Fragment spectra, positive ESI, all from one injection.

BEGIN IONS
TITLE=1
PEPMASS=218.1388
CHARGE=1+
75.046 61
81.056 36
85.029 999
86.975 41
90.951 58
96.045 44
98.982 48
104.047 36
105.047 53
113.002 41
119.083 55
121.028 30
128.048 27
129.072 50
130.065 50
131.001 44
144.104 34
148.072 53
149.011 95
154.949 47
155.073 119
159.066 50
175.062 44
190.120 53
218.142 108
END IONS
Composition C10H20NO4+; not identified further. (p = 1.00). tR 46 s.

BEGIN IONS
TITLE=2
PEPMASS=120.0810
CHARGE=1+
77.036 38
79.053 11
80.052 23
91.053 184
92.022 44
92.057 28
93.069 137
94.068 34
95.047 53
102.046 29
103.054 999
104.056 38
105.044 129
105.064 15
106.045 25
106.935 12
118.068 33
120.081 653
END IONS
Composition C8H10N+; not identified further. (p = 1.00). tR 47 s.

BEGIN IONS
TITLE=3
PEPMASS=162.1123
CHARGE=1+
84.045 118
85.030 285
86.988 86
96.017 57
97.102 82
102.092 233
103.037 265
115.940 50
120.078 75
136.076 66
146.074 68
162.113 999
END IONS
Composition C7H16NO3+; not identified further. (p = 1.00). tR 47 s.

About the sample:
Species: Mus musculus
Acquired on: maXis
Health: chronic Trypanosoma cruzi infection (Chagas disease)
Material: heart tissue
Dataset: Heart sections from Trypanosoma cruzi-infected mice
Repository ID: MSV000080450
